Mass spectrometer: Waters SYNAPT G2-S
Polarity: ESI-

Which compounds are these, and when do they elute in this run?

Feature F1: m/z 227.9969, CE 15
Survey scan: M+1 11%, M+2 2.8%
80.088/3  81.966/2  92.052/3  106.028/3  120.045/17(C7H6NO-)
146.026/3  147.033/4  148.041/100(C8H6NO2-)  149.044/11  150.046/6
228.001/4
Feature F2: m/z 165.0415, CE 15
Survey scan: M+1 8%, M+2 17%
64.882/3  65.998/3(C3NO-)  80.027/2  94.030/3(C5H4NO-)  94.043/9
108.017/5  108.021/14(C4H2N3O-)  122.036/55(C5H4N3O-)  123.039/3  124.041/5
125.023/3  146.906/3  150.019/29  151.020/6  152.024/2
165.041/100(precursor)
Feature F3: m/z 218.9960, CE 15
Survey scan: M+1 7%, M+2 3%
79.957/13  87.012/9  96.960/11(HO4S-)  115.039/10(C5H7O3-)  123.009/100
123.013/22  124.013/84  124.017/94  124.835/17  125.019/26
125.024/10(C6H5O3-)  139.038/30  141.019/70(C6H5O4-)  141.054/11  143.035/11(C6H7O4-)
176.983/11  211.102/9  218.996/21(precursor)
Feature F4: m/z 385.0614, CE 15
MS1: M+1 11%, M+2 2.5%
109.026/16  109.030/10(C6H5O2-)  113.025/16(C5H5O3-)  122.038/24  137.024/11
137.033/11  139.040/9  142.053/10  151.040/9  165.041/80
187.006/10  188.986/17  197.068/45  218.995/17  225.084/9
267.103/10  307.043/100  308.046/21
Feature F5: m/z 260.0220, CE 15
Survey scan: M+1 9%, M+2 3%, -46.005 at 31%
79.958/6  93.035/21(C6H5O-)  94.041/6  119.050/89(C8H7O-)  120.053/8
121.030/16(C7H5O2-)  135.045/12(C8H7O2-)  136.076/7(C8H10NO-)  150.033/12  155.056/7
163.040/30(C9H7O3-)  180.067/100(C9H10NO3-)  181.068/18  186.000/7  199.008/23(C8H7O4S-)
214.999/11  215.005/7  260.025/8(precursor)
Feature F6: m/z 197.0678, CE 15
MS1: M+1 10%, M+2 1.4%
97.032/4  109.030/8  111.009/4  111.044/30  137.025/84
138.028/15  139.996/6  140.047/5(C5H6N3O2-)  154.049/100  155.046/4(C6H7N2O3-)
155.051/5  155.056/4  169.074/11(C6H9N4O2-)  180.016/4  181.037/5(C6H5N4O3-)
181.122/4  190.093/4  197.067/39(precursor)
Feature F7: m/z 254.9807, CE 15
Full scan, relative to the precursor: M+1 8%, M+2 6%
59.013/8(C2H3O2-)  84.021/3  87.008/53(C3H3O3-)  96.991/3  99.010/4
108.045/3  115.004/70(C4H3O4-)  123.006/2  127.007/3  128.035/4
131.035/3  149.061/5  152.074/4  162.057/2  175.024/100(C6H7O6-)
176.027/5  177.031/7  178.084/8
Feature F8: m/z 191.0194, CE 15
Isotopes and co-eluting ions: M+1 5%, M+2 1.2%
67.019/3  83.013/2  85.029/21(C4H5O2-)  87.009/26(C3H3O3-)  96.960/5
111.009/100(C5H3O3-)  112.012/8  113.024/3  129.019/3(C5H5O4-)  191.022/3(precursor)
Feature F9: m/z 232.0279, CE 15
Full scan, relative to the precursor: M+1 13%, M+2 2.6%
79.959/4  92.028/3  103.037/4  109.029/4(C6H5O2-)  122.036/30
123.040/6  140.013/5  151.888/2  152.072/100(C8H10NO2-)  152.137/2
153.020/14(C7H5O4-)  153.074/11  154.049/7  156.979/4  168.864/3
173.082/5  178.904/3  226.035/3
Feature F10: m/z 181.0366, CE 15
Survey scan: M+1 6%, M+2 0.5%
77.015/8(C4HN2-)  83.025/14(C3H3N2O-)  97.003/4(C3HN2O2-)  107.064/3  110.036/5(C4H4N3O-)
111.971/4  124.015/7(C4H2N3O2-)  137.023/4  138.026/10  138.031/65(C5H4N3O2-)
138.056/4  139.035/8  150.141/4  163.039/4  164.021/4
166.013/5  176.902/3  181.036/100(precursor)
Feature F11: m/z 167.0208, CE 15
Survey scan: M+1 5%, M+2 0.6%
69.009/12(C2HN2O-)  81.010/7(C3HN2O-)  96.021/38(C3H2N3O-)  104.928/6  109.018/5
124.015/100(C4H2N3O2-)  125.016/15  126.017/10  151.888/10  167.022/90(precursor)

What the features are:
F1 (227.9969): Ion C8H6NO5S-, likely [M-H]- of C8H7NO5S; structure open. RT 1.1 min.
Chance of each structure for C8H7NO5S [M-H]-: (2-oxo-1,3-dihydroindol-5-yl) hydrogen sulfate, O=C1Cc2cc(OS(=O)(=O)O)ccc2N1 0.22 | (5-hydroxy-1H-indol-6-yl) hydrogen sulfate, O=S(=O)(O)Oc1cc2[nH]ccc2cc1O 0.07 | O=C1Cc2ccc(OS(=O)(=O)O)cc2N1 (in silico) 0.04 | not listed 0.67
F2 (165.0415): Ion C6H5N4O2-, likely [M-H]- of C6H6N4O2; structure open. RT 1.7 min.
Chance of each structure for C6H6N4O2 [M-H]-: 3-Methylxanthine, Cn1c(=O)[nH]c(=O)c2[nH]cnc21 0.39 | 7-methylxanthine, Cn1cnc2nc(O)nc(O)c21 0.06 | 4-methyl-1H-pyrazolo[4,5-d]pyrimidine-5,7-dione, Cn1c(=O)[nH]c(=O)c2[nH]ncc21 0.06 | 3-methyl-7,9-dihydropurine-6,8-dione, Cn1cnc(=O)c2[nH]c(=O)[nH]c21 0.05 | not listed 0.44
F3 (218.9960): Ion C7H7O6S-, likely [M-H]- of C7H8O6S; structure open. RT 1.2 min.
F4 (385.0614): The ion is C12H10N8NaO6-. This ion alone may not settle the call. RT 1.8 min.
F5 (260.0220): The ion is C9H10NO6S-. Class: Carboxylic acids and derivatives. RT 1.2 min.
F6 (197.0678): The ion is C7H9N4O3-. Class: Diazines. RT 1.8 min.
F7 (254.9807): Ion C6H7O9S-, likely [M-H]- of C6H8O9S; structure open. RT 0.8 min.
Chance of each structure for C6H8O9S [M-H]-: ascorbic acid 2-sulfate, O=C1OC(C(O)CO)C(O)=C1OS(=O)(=O)O 0.30 | Ascorbic acid 3-sulfate, O=C1OC(C(O)CO)C(OS(=O)(=O)O)=C1O 0.20 | not listed 0.50
F8 (191.0194): [M-H]- of C6H8O7. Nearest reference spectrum Citric acid, O=C(O)CC(O)(CC(=O)O)C(=O)O; the fit is partial, so an isomer is as likely. Belongs to Organic acids and derivatives / Carboxylic acids and derivatives. RT 0.9 min.
F9 (232.0279): Ion C8H10NO5S-, likely [M-H]- of C8H11NO5S; structure open. Class: Organic sulfuric acids and derivatives. RT 1.4 min.
Chance of each structure for C8H11NO5S [M-H]-: dopamine 3-O-sulfate, NCCc1ccc(O)c(OS(=O)(=O)O)c1 0.10 | dopamine 4-O-sulfate, NCCc1ccc(OS(=O)(=O)O)c(O)c1 0.09 | not listed 0.81
F10 (181.0366): The ion is C6H5N4O3-. Class: Imidazopyrimidines. RT 1.7 min.
F11 (167.0208): C5H4N4O3, seen as [M-H]-; assigned to Uric acid, O=c1[nH]c(=O)c2[nH]c(O)nc2[nH]1. Class: Imidazopyrimidines. RT 0.9 min.
Chance of each structure for C5H4N4O3 [M-H]-: Uric acid, O=c1[nH]c(=O)c2[nH]c(O)nc2[nH]1 0.92 | not listed 0.08
